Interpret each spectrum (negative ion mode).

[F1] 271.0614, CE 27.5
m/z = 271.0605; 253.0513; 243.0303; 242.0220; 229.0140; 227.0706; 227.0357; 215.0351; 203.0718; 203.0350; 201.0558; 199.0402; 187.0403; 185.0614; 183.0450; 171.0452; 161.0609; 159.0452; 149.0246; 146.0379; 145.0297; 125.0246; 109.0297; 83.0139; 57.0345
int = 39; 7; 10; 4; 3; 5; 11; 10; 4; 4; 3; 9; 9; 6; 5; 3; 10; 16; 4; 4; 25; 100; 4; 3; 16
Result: Composition C15H11O5-; not identified further.
Peak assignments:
  m/z 57.0345 C3H5O-
  m/z 109.0297 C6H5O2-
  m/z 125.0246 C6H5O3-
  m/z 145.0297 C9H5O2-
  m/z 149.0246 C8H5O3-
  m/z 159.0452 C10H7O2-
  m/z 183.0450 C12H7O2- (loss of C3H4O3)
  m/z 185.0614 C12H9O2- (loss of C3H2O3)
  m/z 187.0403 C11H7O3- (loss of C4H4O2)
  m/z 199.0402 C12H7O3- (loss of C3H4O2)
  m/z 215.0351 C12H7O4- (loss of C3H4O)
  m/z 227.0357 C13H7O4- (loss of C2H4O)
  m/z 243.0303 C13H7O5- (loss of C2H4)
  m/z 253.0513 C15H9O4- (loss of H2O)
  m/z 271.0605 C15H11O5- precursor

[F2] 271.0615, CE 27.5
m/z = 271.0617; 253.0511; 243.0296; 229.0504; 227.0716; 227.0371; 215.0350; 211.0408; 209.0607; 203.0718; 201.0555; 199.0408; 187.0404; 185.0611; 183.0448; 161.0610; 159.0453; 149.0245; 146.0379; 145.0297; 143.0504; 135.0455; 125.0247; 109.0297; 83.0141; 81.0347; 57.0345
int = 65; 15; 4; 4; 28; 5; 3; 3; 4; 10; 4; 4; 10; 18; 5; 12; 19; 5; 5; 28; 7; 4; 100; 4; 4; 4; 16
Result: Composition C15H11O5-; not identified further.
Peak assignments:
  m/z 57.0345 C3H5O-
  m/z 109.0297 C6H5O2-
  m/z 125.0247 C6H5O3-
  m/z 143.0504 C10H7O-
  m/z 145.0297 C9H5O2-
  m/z 149.0245 C8H5O3-
  m/z 159.0453 C10H7O2-
  m/z 183.0448 C12H7O2- (loss of C3H4O3)
  m/z 185.0611 C12H9O2- (loss of C3H2O3)
  m/z 187.0404 C11H7O3- (loss of C4H4O2)
  m/z 199.0408 C12H7O3- (loss of C3H4O2)
  m/z 201.0555 C12H9O3- (loss of C3H2O2)
  m/z 227.0716 C14H11O3- (loss of CO2)
  m/z 229.0504 C13H9O4- (loss of C2H2O)
  m/z 243.0296 C13H7O5- (loss of C2H4)
  m/z 253.0511 C15H9O4- (loss of H2O)
  m/z 271.0617 C15H11O5- precursor

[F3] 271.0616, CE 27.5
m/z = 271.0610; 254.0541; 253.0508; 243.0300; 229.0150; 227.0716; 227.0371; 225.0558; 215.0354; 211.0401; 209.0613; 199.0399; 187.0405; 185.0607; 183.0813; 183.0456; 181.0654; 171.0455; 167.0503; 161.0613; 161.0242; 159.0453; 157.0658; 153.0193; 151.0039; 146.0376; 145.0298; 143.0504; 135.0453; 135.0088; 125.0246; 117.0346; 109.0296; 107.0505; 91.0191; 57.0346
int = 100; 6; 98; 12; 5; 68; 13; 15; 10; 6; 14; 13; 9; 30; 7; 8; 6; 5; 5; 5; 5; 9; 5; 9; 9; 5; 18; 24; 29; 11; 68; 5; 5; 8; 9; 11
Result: Composition C15H11O5-; not identified further.
Peak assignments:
  m/z 57.0346 C3H5O-
  m/z 107.0505 C7H7O-
  m/z 109.0296 C6H5O2-
  m/z 117.0346 C8H5O-
  m/z 125.0246 C6H5O3-
  m/z 135.0453 C8H7O2-
  m/z 143.0504 C10H7O-
  m/z 145.0298 C9H5O2-
  m/z 153.0193 C7H5O4-
  m/z 157.0658 C11H9O-
  m/z 159.0453 C10H7O2-
  m/z 161.0242 C9H5O3-
  m/z 167.0503 C12H7O-
  m/z 171.0455 C11H7O2-
  m/z 181.0654 C13H9O- (loss of C2H2O4)
  m/z 183.0456 C12H7O2- (loss of C3H4O3)
  m/z 183.0813 C13H11O- (loss of C2O4)
  m/z 185.0607 C12H9O2- (loss of C3H2O3)
  m/z 187.0405 C11H7O3- (loss of C4H4O2)
  m/z 199.0399 C12H7O3- (loss of C3H4O2)
  m/z 209.0613 C14H9O2- (loss of CH2O3)
  m/z 211.0401 C13H7O3- (loss of C2H4O2)
  m/z 215.0354 C12H7O4- (loss of C3H4O)
  m/z 225.0558 C14H9O3- (loss of CH2O2)
  m/z 227.0716 C14H11O3- (loss of CO2)
  m/z 243.0300 C13H7O5- (loss of C2H4)
  m/z 253.0508 C15H9O4- (loss of H2O)
  m/z 271.0610 C15H11O5- precursor

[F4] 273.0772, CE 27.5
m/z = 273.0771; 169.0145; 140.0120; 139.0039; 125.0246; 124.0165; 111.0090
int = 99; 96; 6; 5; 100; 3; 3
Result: C15H13O5-; most likely C15H14O5 as [M-H]-. No structure assigned. Class: Benzene and substituted derivatives.
Candidates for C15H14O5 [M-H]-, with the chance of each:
  2-phenylethyl 3,4,5-trihydroxybenzoate, O=C(OCCc1ccccc1)c1cc(O)c(O)c(O)c1 (0.48)
  (4-methylphenyl)methyl 3,4,5-trihydroxybenzoate, Cc1ccc(COC(=O)c2cc(O)c(O)c(O)c2)cc1 (0.04)
  1-phenylethyl 3,4,5-trihydroxybenzoate, CC(OC(=O)c1cc(O)c(O)c(O)c1)c1ccccc1 (0.03)
  none of these (0.45)
Peak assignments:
  m/z 125.0246 C6H5O3-
  m/z 169.0145 C7H5O5-
  m/z 273.0771 C15H13O5- precursor

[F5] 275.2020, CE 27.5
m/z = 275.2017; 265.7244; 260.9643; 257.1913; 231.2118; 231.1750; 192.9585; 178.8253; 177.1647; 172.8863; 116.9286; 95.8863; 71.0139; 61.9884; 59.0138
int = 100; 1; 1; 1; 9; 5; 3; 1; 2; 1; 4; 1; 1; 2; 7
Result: Composition C18H27O2-; not identified further. Class: Fatty Acyls.
Peak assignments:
  m/z 59.0138 C2H3O2-
  m/z 71.0139 C3H3O2-
  m/z 177.1647 C13H21- (loss of C5H6O2)
  m/z 231.1750 C16H23O- (loss of C2H4O)
  m/z 231.2118 C17H27- (loss of CO2)
  m/z 257.1913 C18H25O- (loss of H2O)
  m/z 275.2017 C18H27O2- precursor

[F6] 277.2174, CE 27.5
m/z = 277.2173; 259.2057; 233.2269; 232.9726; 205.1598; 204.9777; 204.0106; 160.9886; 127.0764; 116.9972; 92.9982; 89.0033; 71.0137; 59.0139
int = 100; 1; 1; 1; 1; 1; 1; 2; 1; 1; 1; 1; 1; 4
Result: Composition C18H29O2-; not identified further. Class: Fatty Acyls.
Peak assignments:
  m/z 59.0139 C2H3O2-
  m/z 71.0137 C3H3O2-
  m/z 127.0764 C7H11O2-
  m/z 205.1598 C14H21O- (loss of C4H8O)
  m/z 233.2269 C17H29- (loss of CO2)
  m/z 277.2173 C18H29O2- precursor

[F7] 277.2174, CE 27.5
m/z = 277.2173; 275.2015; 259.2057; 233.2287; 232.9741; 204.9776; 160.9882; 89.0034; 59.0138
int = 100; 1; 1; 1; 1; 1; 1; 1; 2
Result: Composition C18H29O2-; not identified further. Class: Fatty Acyls.
Peak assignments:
  m/z 59.0138 C2H3O2-
  m/z 233.2287 C17H29- (loss of CO2)
  m/z 277.2173 C18H29O2- precursor

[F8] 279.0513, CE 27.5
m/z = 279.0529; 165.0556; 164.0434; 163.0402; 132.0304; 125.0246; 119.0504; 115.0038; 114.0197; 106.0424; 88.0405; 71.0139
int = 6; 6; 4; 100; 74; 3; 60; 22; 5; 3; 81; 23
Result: Composition C13H11O7-; not identified further.
Peak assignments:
  m/z 71.0139 C3H3O2-
  m/z 115.0038 C4H3O4-
  m/z 119.0504 C8H7O-
  m/z 163.0402 C9H7O3-
  m/z 165.0556 C9H9O3-
  m/z 279.0529 C13H11O7- precursor

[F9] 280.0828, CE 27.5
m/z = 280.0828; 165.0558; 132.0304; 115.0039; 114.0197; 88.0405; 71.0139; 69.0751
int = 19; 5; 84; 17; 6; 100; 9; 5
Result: C13H14NO6-; most likely C13H15NO6 as [M-H]-. No structure assigned. Class: Carboxylic acids and derivatives.
Candidates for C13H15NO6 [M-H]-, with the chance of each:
  2-[[2-(4-methoxyphenyl)acetyl]amino]butanedioic acid, COc1ccc(CC(=O)NC(CC(=O)O)C(=O)O)cc1 (0.48)
  none of these (0.52)
Peak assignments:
  m/z 71.0139 C3H3O2-
  m/z 88.0405 C3H6NO2-
  m/z 114.0197 C4H4NO3-
  m/z 115.0039 C4H3O4-
  m/z 132.0304 C4H6NO4-
  m/z 165.0558 C9H9O3-
  m/z 280.0828 C13H14NO6- precursor

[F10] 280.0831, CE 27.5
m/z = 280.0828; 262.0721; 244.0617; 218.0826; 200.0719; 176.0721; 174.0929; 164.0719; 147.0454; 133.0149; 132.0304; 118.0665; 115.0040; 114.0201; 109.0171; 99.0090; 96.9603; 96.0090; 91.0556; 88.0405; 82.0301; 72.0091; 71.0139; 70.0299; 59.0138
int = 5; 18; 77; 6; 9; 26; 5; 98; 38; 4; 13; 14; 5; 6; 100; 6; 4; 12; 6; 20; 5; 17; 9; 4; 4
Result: C13H14NO6-; most likely C13H15NO6 as [M-H]-. No structure assigned. Class: Carboxylic acids and derivatives.
Candidates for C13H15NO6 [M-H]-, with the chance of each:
  O=C(O)CC(O)C(=O)NC(Cc1ccccc1)C(=O)O (in silico) (0.12)
  O=C(CC(O)C(=O)O)NC(Cc1ccccc1)C(=O)O (in silico) (0.07)
  none of these (0.81)
Peak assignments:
  m/z 71.0139 C3H3O2-
  m/z 72.0091 C2H2NO2-
  m/z 82.0301 C4H4NO-
  m/z 88.0405 C3H6NO2-
  m/z 91.0556 C7H7-
  m/z 96.0090 C4H2NO2-
  m/z 99.0090 C4H3O3-
  m/z 109.0171 C5H3NO2-•
  m/z 114.0201 C4H4NO3-
  m/z 115.0040 C4H3O4-
  m/z 118.0665 C8H8N-
  m/z 132.0304 C4H6NO4-
  m/z 147.0454 C9H7O2-
  m/z 164.0719 C9H10NO2-
  m/z 174.0929 C11H12NO-
  m/z 176.0721 C10H10NO2-
  m/z 200.0719 C12H10NO2- (loss of CH4O4)
  m/z 218.0826 C12H12NO3- (loss of CH2O3)
  m/z 244.0617 C13H10NO4- (loss of 2 H2O)
  m/z 262.0721 C13H12NO5- (loss of H2O)
  m/z 280.0828 C13H14NO6- precursor

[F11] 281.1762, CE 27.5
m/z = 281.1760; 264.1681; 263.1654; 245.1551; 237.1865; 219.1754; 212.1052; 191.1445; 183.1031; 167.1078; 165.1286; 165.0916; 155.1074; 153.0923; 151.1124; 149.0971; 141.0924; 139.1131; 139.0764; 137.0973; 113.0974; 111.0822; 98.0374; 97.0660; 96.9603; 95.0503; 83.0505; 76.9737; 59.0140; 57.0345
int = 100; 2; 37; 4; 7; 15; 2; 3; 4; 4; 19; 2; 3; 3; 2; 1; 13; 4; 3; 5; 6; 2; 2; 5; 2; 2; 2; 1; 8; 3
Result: C16H25O4-; most likely C16H26O4 as [M-H]-. No structure assigned. Class: Fatty Acyls.
Peak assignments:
  m/z 57.0345 C3H5O-
  m/z 59.0140 C2H3O2-
  m/z 83.0505 C5H7O-
  m/z 95.0503 C6H7O-
  m/z 97.0660 C6H9O-
  m/z 111.0822 C7H11O-
  m/z 113.0974 C7H13O-
  m/z 137.0973 C9H13O-
  m/z 139.0764 C8H11O2-
  m/z 139.1131 C9H15O-
  m/z 141.0924 C8H13O2-
  m/z 151.1124 C10H15O-
  m/z 153.0923 C9H13O2-
  m/z 155.1074 C9H15O2-
  m/z 165.0916 C10H13O2-
  m/z 165.1286 C11H17O-
  m/z 167.1078 C10H15O2-
  m/z 183.1031 C10H15O3- (loss of C6H10O)
  m/z 191.1445 C13H19O- (loss of C3H6O3)
  m/z 219.1754 C15H23O- (loss of CH2O3)
  m/z 237.1865 C15H25O2- (loss of CO2)
  m/z 245.1551 C16H21O2- (loss of 2 H2O)
  m/z 263.1654 C16H23O3- (loss of H2O)
  m/z 281.1760 C16H25O4- precursor

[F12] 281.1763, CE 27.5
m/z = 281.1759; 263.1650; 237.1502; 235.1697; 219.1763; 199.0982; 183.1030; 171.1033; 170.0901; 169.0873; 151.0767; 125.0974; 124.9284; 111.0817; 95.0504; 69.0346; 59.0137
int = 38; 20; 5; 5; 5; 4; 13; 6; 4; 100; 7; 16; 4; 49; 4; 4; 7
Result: Composition C16H25O4-; not identified further.
Peak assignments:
  m/z 59.0137 C2H3O2-
  m/z 111.0817 C7H11O-
  m/z 125.0974 C8H13O-
  m/z 151.0767 C9H11O2-
  m/z 169.0873 C9H13O3-
  m/z 171.1033 C9H15O3-
  m/z 183.1030 C10H15O3- (loss of C6H10O)
  m/z 199.0982 C10H15O4- (loss of C6H10)
  m/z 219.1763 C15H23O- (loss of CH2O3)
  m/z 237.1502 C14H21O3- (loss of C2H4O)
  m/z 263.1650 C16H23O3- (loss of H2O)
  m/z 281.1759 C16H25O4- precursor

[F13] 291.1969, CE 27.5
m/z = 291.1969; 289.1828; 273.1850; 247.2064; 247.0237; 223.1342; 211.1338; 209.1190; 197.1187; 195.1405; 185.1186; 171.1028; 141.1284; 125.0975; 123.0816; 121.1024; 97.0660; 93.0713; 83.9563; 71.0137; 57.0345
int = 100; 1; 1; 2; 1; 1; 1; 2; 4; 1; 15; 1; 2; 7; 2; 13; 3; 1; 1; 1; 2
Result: Composition C18H27O3-; not identified further. Class: Fatty Acyls.
Peak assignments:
  m/z 57.0345 C3H5O-
  m/z 71.0137 C3H3O2-
  m/z 93.0713 C7H9-
  m/z 97.0660 C6H9O-
  m/z 121.1024 C9H13-
  m/z 123.0816 C8H11O-
  m/z 125.0975 C8H13O-
  m/z 141.1284 C9H17O-
  m/z 171.1028 C9H15O3-
  m/z 185.1186 C10H17O3-
  m/z 197.1187 C11H17O3- (loss of C7H10)
  m/z 209.1190 C12H17O3- (loss of C6H10)
  m/z 211.1338 C12H19O3- (loss of C6H8)
  m/z 223.1342 C13H19O3- (loss of C5H8)
  m/z 247.2064 C17H27O- (loss of CO2)
  m/z 291.1969 C18H27O3- precursor

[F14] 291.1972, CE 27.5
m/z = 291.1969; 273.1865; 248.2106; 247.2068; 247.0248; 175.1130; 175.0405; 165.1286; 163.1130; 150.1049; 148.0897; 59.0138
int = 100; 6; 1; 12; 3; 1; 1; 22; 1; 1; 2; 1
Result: Composition C18H27O3-; not identified further. Class: Fatty Acyls.
Peak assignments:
  m/z 59.0138 C2H3O2-
  m/z 163.1130 C11H15O-
  m/z 165.1286 C11H17O-
  m/z 247.2068 C17H27O- (loss of CO2)
  m/z 273.1865 C18H25O2- (loss of H2O)
  m/z 291.1969 C18H27O3- precursor

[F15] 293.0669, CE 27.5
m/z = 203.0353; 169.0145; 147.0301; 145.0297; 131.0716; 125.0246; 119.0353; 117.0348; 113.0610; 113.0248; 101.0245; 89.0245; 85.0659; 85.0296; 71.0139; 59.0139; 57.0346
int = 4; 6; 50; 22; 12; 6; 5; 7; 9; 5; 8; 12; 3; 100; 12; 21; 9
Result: Composition C14H13O7-; not identified further. Class: Cinnamic acids and derivatives.
Peak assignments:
  m/z 57.0346 C3H5O-
  m/z 59.0139 C2H3O2-
  m/z 71.0139 C3H3O2-
  m/z 85.0296 C4H5O2-
  m/z 89.0245 C3H5O3-
  m/z 101.0245 C4H5O3-
  m/z 113.0248 C5H5O3-
  m/z 113.0610 C6H9O2-
  m/z 117.0348 C8H5O-
  m/z 119.0353 C4H7O4-
  m/z 125.0246 C6H5O3-
  m/z 145.0297 C9H5O2-
  m/z 147.0301 C5H7O5-
  m/z 169.0145 C7H5O5-
  m/z 203.0353 C11H7O4- (loss of C3H6O3)

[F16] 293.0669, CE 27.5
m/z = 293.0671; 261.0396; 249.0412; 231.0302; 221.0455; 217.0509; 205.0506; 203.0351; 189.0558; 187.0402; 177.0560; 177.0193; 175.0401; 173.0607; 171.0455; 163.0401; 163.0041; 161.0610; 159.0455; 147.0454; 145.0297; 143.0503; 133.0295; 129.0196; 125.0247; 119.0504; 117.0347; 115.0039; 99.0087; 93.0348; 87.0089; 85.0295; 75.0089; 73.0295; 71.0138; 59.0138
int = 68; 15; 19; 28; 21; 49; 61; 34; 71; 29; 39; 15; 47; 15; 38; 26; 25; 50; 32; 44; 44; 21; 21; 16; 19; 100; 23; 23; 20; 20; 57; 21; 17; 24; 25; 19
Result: Composition C14H13O7-; not identified further.
Peak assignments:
  m/z 59.0138 C2H3O2-
  m/z 71.0138 C3H3O2-
  m/z 73.0295 C3H5O2-
  m/z 75.0089 C2H3O3-
  m/z 85.0295 C4H5O2-
  m/z 87.0089 C3H3O3-
  m/z 93.0348 C6H5O-
  m/z 99.0087 C4H3O3-
  m/z 115.0039 C4H3O4-
  m/z 117.0347 C8H5O-
  m/z 119.0504 C8H7O-
  m/z 125.0247 C6H5O3-
  m/z 129.0196 C5H5O4-
  m/z 133.0295 C8H5O2-
  m/z 143.0503 C10H7O-
  m/z 145.0297 C9H5O2-
  m/z 147.0454 C9H7O2-
  m/z 159.0455 C10H7O2-
  m/z 161.0610 C10H9O2-
  m/z 163.0401 C9H7O3-
  m/z 171.0455 C11H7O2-
  m/z 173.0607 C11H9O2-
  m/z 175.0401 C10H7O3-
  m/z 177.0193 C9H5O4-
  m/z 177.0560 C10H9O3-
  m/z 187.0402 C11H7O3-
  m/z 189.0558 C11H9O3-
  m/z 203.0351 C11H7O4- (loss of C3H6O3)
  m/z 205.0506 C11H9O4- (loss of C3H4O3)
  m/z 217.0509 C12H9O4- (loss of C2H4O3)
  m/z 221.0455 C11H9O5- (loss of C3H4O2)
  m/z 231.0302 C12H7O5- (loss of C2H6O2)
  m/z 249.0412 C12H9O6- (loss of C2H4O)
  m/z 293.0671 C14H13O7- precursor

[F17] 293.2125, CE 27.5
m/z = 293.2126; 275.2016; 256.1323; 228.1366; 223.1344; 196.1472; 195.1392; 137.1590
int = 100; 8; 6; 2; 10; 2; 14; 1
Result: Composition C18H29O3-; not identified further. Class: Fatty Acyls.
Peak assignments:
  m/z 195.1392 C12H19O2- (loss of C6H10O)
  m/z 223.1344 C13H19O3- (loss of C5H10)
  m/z 275.2016 C18H27O2- (loss of H2O)
  m/z 293.2126 C18H29O3- precursor

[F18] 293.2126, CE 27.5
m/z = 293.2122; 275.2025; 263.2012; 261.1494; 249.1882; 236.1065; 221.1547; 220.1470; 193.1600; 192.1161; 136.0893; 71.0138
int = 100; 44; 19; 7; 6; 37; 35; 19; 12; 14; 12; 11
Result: Composition C18H29O3-; not identified further. Class: Fatty Acyls.
Peak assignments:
  m/z 71.0138 C3H3O2-
  m/z 136.0893 C9H12O-•
  m/z 192.1161 C12H16O2-•
  m/z 193.1600 C13H21O-
  m/z 220.1470 C14H20O2-•
  m/z 221.1547 C14H21O2- (loss of C4H8O)
  m/z 263.2012 C17H27O2- (loss of CH2O)
  m/z 275.2025 C18H27O2- (loss of H2O)
  m/z 293.2122 C18H29O3- precursor

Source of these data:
Organism listed for the study: Persicaria chinensis
Mass spectrometer: Q Exactive
Dataset: Reference metabolome of Persicaria chinensis, several tissues, redundant spectra removed
